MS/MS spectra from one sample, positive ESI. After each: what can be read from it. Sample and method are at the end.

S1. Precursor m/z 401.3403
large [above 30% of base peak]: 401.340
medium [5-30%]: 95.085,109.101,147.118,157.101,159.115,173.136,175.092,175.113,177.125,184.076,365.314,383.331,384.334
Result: C27H45O2+; most likely C27H44O2 as [M+H]+. No structure assigned. Likely class: Steroids and steroid derivatives. Estimated probability 0.84. RT = 9.5 min.
Assigned peaks: m/z 95.085 C7H11+ | m/z 109.101 C8H13+ | m/z 147.118 C11H15+ | m/z 157.101 C12H13+ | m/z 159.115 C12H15+ | m/z 175.113 C12H15O+ | m/z 177.125 C12H17O+ | m/z 365.314 C27H41+ (loss of 2 H2O) | m/z 383.331 C27H43O+ (loss of H2O) | m/z 401.340 C27H45O2+ (precursor)
Possible structures for C27H44O2 [M+H]+ (probability): 7-Oxocholesterol, CC(C)CCCC(C)C1CCC2C3C(=O)C=C4CC(O)CCC4(C)C3CCC12C: 19% | CC(C)CCCC(C)C1CCC2C3C(C=O)=C4CC(O)CCC4(C)C3CCC12C: 11% | 5.alpha.Cholest-7-ene-3.beta.ol-6-one, CC(C)CCCC(C)C1CCC2C3=CC(=O)C4CC(O)CCC4(C)C3CCC21C: 9% | CC(C)CCCC(C)C1CCC2C3CC=C4CC(O)CC(=O)C4(C)C3CCC12C: 9% | CC(C)CCCC(C)C1CCC2C3C(=O)C4OC45CCCCC5(C)C3CCC12C: 8% | other: 44%

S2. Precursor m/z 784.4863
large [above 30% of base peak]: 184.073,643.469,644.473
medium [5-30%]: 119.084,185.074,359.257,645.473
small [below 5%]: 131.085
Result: Ion formula C45H71NO8P+; adduct and structure open. Likely class: Glycerophospholipids. Estimated probability 0.95. RT = 9.6 min.
Assigned peaks: m/z 119.084 C9H11+ | m/z 131.085 C10H11+ | m/z 359.257 C23H35O3+ | m/z 643.469 C43H63O4+ | m/z 644.473 C39H67NO4P+

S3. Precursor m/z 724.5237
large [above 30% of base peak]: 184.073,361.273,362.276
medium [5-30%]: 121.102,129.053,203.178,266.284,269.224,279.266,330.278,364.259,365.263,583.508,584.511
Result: Ion formula C41H75NO7P+; adduct and structure open. Likely class: Glycerophospholipids. Estimated probability 0.94. RT = 9.6 min.
Assigned peaks: m/z 121.102 C9H13+ | m/z 129.053 C6H9O3+ | m/z 203.178 C15H23+ | m/z 266.284 C18H36N+ | m/z 269.224 C20H29+ | m/z 279.266 C19H35O+ | m/z 330.278 C22H36NO+ | m/z 361.273 C23H37O3+ | m/z 583.508 C39H67O3+

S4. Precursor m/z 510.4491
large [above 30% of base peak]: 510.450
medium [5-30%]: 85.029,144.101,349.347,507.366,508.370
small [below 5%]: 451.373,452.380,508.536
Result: acylcarnitine; CAR 24:1; C31H59NO4; [M+H]+. RT = 9.6 min.
Assigned peaks: m/z 85.029 C4H5O2+ | m/z 144.101 C7H14NO2+ | m/z 349.347 C24H45O+ | m/z 451.373 C28H51O4+ (loss of C3H9N) | m/z 510.450 C31H60NO4+ (precursor)

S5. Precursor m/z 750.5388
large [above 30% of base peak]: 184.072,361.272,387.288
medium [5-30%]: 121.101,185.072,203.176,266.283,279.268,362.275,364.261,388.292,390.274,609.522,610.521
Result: Ion formula C43H77NO7P+; adduct and structure open. Likely class: Glycerophospholipids. Estimated probability 0.95. RT = 9.7 min.
Assigned peaks: m/z 121.101 C9H13+ | m/z 184.072 C5H15NO4P+ | m/z 203.176 C15H23+ | m/z 266.283 C18H36N+ | m/z 279.268 C19H35O+ | m/z 361.272 C23H37O3+ | m/z 387.288 C25H39O3+ | m/z 609.522 C41H69O3+

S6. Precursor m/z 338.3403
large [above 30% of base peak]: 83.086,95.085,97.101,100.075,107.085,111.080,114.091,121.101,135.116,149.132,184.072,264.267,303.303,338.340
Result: C22H43NO, seen as [M+H]+: FA 22:1 amide. RT = 9.7 min.
Assigned peaks: m/z 83.086 C6H11+ | m/z 95.085 C7H11+ | m/z 97.101 C7H13+ | m/z 100.075 C5H10NO+ | m/z 107.085 C8H11+ | m/z 111.080 C7H11O+ | m/z 114.091 C6H12NO+ | m/z 121.101 C9H13+ | m/z 135.116 C10H15+ | m/z 149.132 C11H17+ | m/z 303.303 C22H39+ (loss of H2O + NH3) | m/z 338.340 C22H44NO+ (precursor)

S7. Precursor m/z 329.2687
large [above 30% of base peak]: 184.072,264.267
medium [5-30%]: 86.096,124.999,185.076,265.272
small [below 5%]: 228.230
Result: Unassigned. RT = 9.8 min

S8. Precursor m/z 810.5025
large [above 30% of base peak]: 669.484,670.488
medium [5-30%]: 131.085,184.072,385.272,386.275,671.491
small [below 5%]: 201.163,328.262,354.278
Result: Ion formula C47H73NO8P+; adduct and structure open. Likely class: Glycerophospholipids. Estimated probability 0.97. RT = 9.8 min.
Assigned peaks: m/z 131.085 C10H11+ | m/z 184.072 C5H15NO4P+ | m/z 201.163 C15H21+ | m/z 328.262 C22H34NO+ | m/z 669.484 C45H65O4+ | m/z 670.488 C41H69NO4P+

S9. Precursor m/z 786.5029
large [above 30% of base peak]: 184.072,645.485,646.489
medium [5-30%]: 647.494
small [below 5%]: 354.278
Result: Ion formula C45H73NO8P+; adduct and structure open. Likely class: Glycerophospholipids. Estimated probability 0.97. RT = 9.8 min.
Assigned peaks: m/z 184.072 C5H15NO4P+ | m/z 645.485 C43H65O4+

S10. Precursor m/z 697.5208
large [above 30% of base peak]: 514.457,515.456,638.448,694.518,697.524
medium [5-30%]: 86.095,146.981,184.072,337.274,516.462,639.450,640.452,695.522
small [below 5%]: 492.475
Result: C37H75N2NaO6P+; most likely C37H75N2O6P as [M+Na]+. No structure assigned. Estimated probability 0.96. RT = 9.9 min.
Assigned peaks: m/z 86.095 C5H12N+ | m/z 638.448 C34H66NNaO6P+ (loss of C3H9N)

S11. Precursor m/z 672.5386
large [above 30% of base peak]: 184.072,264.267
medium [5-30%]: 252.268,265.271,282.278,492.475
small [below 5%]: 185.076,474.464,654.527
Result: hexosylceramide; HexCer 18:1;O2/14:0; C38H73NO8; [M+H]+. RT = 9.9 min.
Assigned peaks: m/z 252.268 C17H34N+ | m/z 264.267 C18H34N+ | m/z 282.278 C18H36NO+ | m/z 474.464 C32H60NO+ | m/z 492.475 C32H62NO2+ | m/z 654.527 C38H72NO7+ (loss of H2O)

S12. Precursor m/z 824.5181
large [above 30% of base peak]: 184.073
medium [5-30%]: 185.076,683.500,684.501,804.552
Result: Precursor ion composition C48H75NO8P+; no structure assigned. RT = 10.0 min.
Assigned peaks: m/z 683.500 C46H67O4+

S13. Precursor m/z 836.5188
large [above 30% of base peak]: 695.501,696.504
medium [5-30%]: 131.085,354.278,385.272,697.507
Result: Level 3: PE 44:12 | C49H74NO8P | [M+H]+. RT = 10.0 min.
Assigned peaks: m/z 131.085 C10H11+ | m/z 695.501 C47H67O4+ | m/z 696.504 C43H71NO4P+

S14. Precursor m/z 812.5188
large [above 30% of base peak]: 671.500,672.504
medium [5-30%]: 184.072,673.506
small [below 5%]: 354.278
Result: Ion formula C47H75NO8P+; adduct and structure open. Likely class: Glycerophospholipids. Estimated probability 0.99. RT = 10.0 min.
Assigned peaks: m/z 184.072 C5H15NO4P+ | m/z 671.500 C45H67O4+

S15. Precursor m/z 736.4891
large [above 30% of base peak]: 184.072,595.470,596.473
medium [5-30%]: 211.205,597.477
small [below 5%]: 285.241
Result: Ion formula C41H71NO8P+; adduct and structure open. Likely class: Glycerophospholipids. Estimated probability 0.99. RT = 10.1 min.
Assigned peaks: m/z 184.072 C5H15NO4P+ | m/z 211.205 C14H27O+ | m/z 285.241 C17H33O3+ | m/z 595.470 C39H63O4+

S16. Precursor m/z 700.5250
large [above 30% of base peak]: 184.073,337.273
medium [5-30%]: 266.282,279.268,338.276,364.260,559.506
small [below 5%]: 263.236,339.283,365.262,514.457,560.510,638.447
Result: Ion formula C39H75NO7P+; adduct and structure open. Likely class: Glycerophospholipids. Estimated probability 1.00. RT = 10.1 min.
Assigned peaks: m/z 263.236 C18H31O+ | m/z 266.282 C18H36N+ | m/z 279.268 C19H35O+ | m/z 337.273 C21H37O3+ | m/z 514.457 C34H60NO2+ | m/z 559.506 C37H67O3+ | m/z 560.510 C33H71NO3P+ | m/z 638.447 C36H65NO6P+ (loss of C3H10O)

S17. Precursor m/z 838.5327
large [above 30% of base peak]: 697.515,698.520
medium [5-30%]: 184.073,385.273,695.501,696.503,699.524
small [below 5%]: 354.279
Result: Ion formula C49H77NO8P+; adduct and structure open. Likely class: Glycerophospholipids. Estimated probability 0.98. RT = 10.1 min.
Assigned peaks: m/z 697.515 C47H69O4+ | m/z 698.520 C43H73NO4P+

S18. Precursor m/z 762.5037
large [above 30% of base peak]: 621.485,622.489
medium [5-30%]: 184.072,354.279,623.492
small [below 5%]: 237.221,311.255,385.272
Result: Ion formula C43H73NO8P+; adduct and structure open. Likely class: Glycerophospholipids. Estimated probability 0.99. RT = 10.2 min.
Assigned peaks: m/z 184.072 C5H15NO4P+ | m/z 237.221 C16H29O+ | m/z 311.255 C19H35O3+ | m/z 621.485 C41H65O4+

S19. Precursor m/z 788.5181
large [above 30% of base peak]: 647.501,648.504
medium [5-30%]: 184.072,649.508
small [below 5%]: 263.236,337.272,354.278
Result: Ion formula C45H75NO8P+; adduct and structure open. Estimated probability 1.00. RT = 10.2 min.
Assigned peaks: m/z 184.072 C5H15NO4P+ | m/z 263.236 C18H31O+ | m/z 337.272 C21H37O3+ | m/z 647.501 C43H67O4+ | m/z 648.504 C39H71NO4P+

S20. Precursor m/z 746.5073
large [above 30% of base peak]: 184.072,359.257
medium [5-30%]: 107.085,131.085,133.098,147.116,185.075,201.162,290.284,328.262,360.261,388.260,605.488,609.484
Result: Ion formula C43H73NO7P+; adduct and structure open. Likely class: Glycerophospholipids. Estimated probability 0.99. RT = 10.3 min.
Assigned peaks: m/z 107.085 C8H11+ | m/z 131.085 C10H11+ | m/z 147.116 C11H15+ | m/z 184.072 C5H15NO4P+ | m/z 201.162 C15H21+ | m/z 290.284 C20H36N+ | m/z 328.262 C22H34NO+ | m/z 359.257 C23H35O3+

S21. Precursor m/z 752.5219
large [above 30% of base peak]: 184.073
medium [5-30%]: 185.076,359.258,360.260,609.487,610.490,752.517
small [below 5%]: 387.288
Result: PC 34:5, C42H74NO8P, [M+H]+; phosphatidylcholine by its class-specific fragments. Sum composition; the individual chains are not resolved. RT = 10.3 min.
Assigned peaks: m/z 359.258 C23H35O3+ | m/z 387.288 C25H39O3+ | m/z 752.517 C42H75NO8P+ (precursor)

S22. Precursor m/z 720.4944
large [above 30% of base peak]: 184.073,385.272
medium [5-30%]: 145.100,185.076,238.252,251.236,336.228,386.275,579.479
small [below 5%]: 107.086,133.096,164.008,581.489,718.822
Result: Ion formula C41H71NO7P+; adduct and structure open. Likely class: Glycerophospholipids. Estimated probability 0.95. RT = 10.3 min.
Assigned peaks: m/z 107.086 C8H11+ | m/z 145.100 C11H13+ | m/z 238.252 C16H32N+ | m/z 251.236 C17H31O+ | m/z 579.479 C39H63O3+ | m/z 581.489 C39H65O3+

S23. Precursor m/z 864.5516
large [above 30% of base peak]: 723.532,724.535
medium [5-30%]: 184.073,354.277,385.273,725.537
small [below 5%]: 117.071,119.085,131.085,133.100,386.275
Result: Ion formula C51H79NO8P+; adduct and structure open. Likely class: Glycerophospholipids. Estimated probability 0.92. RT = 10.4 min.
Assigned peaks: m/z 117.071 C9H9+ | m/z 119.085 C9H11+ | m/z 131.085 C10H11+ | m/z 133.100 C10H13+ | m/z 723.532 C49H71O4+ | m/z 724.535 C45H75NO4P+

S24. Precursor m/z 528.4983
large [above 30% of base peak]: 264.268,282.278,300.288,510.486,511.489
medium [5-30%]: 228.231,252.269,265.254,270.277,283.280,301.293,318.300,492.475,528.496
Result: Ion formula C32H66NO4+; adduct and structure open. Likely class: Sphingolipids. Estimated probability 1.00. RT = 10.4 min.
Assigned peaks: m/z 228.231 C14H30NO+ | m/z 252.269 C17H34N+ | m/z 264.268 C18H34N+ | m/z 265.254 C18H33O+ | m/z 270.277 C17H36NO+ | m/z 282.278 C18H36NO+ | m/z 300.288 C18H38NO2+ | m/z 318.300 C18H40NO3+ | m/z 492.475 C32H62NO2+ (loss of 2 H2O) | m/z 510.486 C32H64NO3+ (loss of H2O) | m/z 528.496 C32H66NO4+ (precursor)

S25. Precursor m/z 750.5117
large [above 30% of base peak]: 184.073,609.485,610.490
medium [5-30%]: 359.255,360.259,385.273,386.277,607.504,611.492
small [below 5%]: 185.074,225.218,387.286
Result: Ion formula C42H73NO8P+; adduct and structure open. Likely class: Glycerophospholipids. Estimated probability 0.99. RT = 10.4 min.
Assigned peaks: m/z 225.218 C15H29O+ | m/z 359.255 C23H35O3+ | m/z 386.277 C21H41NO3P+ | m/z 387.286 C25H39O3+ | m/z 609.485 C40H65O4+

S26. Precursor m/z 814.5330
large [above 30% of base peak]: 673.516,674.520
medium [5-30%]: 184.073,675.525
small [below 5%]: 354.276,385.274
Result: Ion formula C47H77NO8P+; adduct and structure open. Likely class: Glycerophospholipids. Estimated probability 0.99. RT = 10.4 min.
Assigned peaks: m/z 673.516 C45H69O4+

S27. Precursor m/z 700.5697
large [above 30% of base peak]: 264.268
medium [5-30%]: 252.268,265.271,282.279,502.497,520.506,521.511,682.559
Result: HexCer 18:1;O2/16:0, C40H77NO8, [M+H]+; hexosylceramide by its class-specific fragments. RT = 10.5 min.
Assigned peaks: m/z 252.268 C17H34N+ | m/z 264.268 C18H34N+ | m/z 282.279 C18H36NO+ | m/z 502.497 C34H64NO+ | m/z 520.506 C34H66NO2+ | m/z 682.559 C40H76NO7+ (loss of H2O)

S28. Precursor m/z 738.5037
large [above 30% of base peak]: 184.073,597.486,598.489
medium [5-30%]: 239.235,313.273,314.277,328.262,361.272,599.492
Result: Ion formula C41H73NO8P+; adduct and structure open. Likely class: Glycerophospholipids. Estimated probability 1.00. RT = 10.5 min.
Assigned peaks: m/z 239.235 C16H31O+ | m/z 313.273 C19H37O3+ | m/z 328.262 C22H34NO+ | m/z 361.272 C23H37O3+ | m/z 597.486 C39H65O4+

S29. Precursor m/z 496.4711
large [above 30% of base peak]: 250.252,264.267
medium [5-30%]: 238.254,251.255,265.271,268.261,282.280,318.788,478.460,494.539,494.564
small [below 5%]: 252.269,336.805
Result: [M+H]+ of Cer 31:1;O2, C31H61NO3 (rule-based lipid annotation). RT = 10.5 min.
Assigned peaks: m/z 238.254 C16H32N+ | m/z 250.252 C17H32N+ | m/z 252.269 C17H34N+ | m/z 264.267 C18H34N+ | m/z 268.261 C17H34NO+ | m/z 282.280 C18H36NO+ | m/z 478.460 C31H60NO2+ (loss of H2O)

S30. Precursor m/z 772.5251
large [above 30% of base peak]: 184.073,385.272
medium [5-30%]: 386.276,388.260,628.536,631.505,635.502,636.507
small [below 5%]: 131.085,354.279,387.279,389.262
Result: Ion formula C45H75NO7P+; adduct and structure open. Likely class: Glycerophospholipids. Estimated probability 0.97. RT = 10.6 min.
Assigned peaks: m/z 131.085 C10H11+ | m/z 628.536 C44H70NO+ | m/z 631.505 C43H67O3+

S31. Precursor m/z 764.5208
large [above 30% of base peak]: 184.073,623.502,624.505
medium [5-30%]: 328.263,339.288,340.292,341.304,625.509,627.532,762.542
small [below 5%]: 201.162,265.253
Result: Ion formula C43H75NO8P+; adduct and structure open. Likely class: Glycerophospholipids. Estimated probability 0.99. RT = 10.6 min.
Assigned peaks: m/z 201.162 C15H21+ | m/z 265.253 C18H33O+ | m/z 328.263 C22H34NO+ | m/z 339.288 C21H39O3+ | m/z 341.304 C21H41O3+ | m/z 623.502 C41H67O4+ | m/z 627.532 C41H71O4+

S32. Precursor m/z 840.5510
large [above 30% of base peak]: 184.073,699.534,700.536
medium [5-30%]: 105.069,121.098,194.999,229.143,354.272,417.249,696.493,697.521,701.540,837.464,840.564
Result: Ion formula C49H79NO8P+; adduct and structure open. Likely class: Glycerophospholipids. Estimated probability 0.99. RT = 10.7 min.
Assigned peaks: m/z 105.069 C8H9+ | m/z 229.143 C12H21O4+ | m/z 354.272 C17H41NO4P+ | m/z 699.534 C47H71O4+ | m/z 700.536 C43H75NO4P+

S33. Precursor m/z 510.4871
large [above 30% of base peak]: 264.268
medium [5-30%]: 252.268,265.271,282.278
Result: [M+H]+ of Cer 18:1;O2/14:0, C32H63NO3 (rule-based lipid annotation). RT = 10.8 min.
Assigned peaks: m/z 252.268 C17H34N+ | m/z 264.268 C18H34N+ | m/z 282.278 C18H36NO+

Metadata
Source given for the study: food metagenome
MS platform: maXis
Sample: material: xxs trout (head 16)
Study: GFOP - subsets - Qemistree
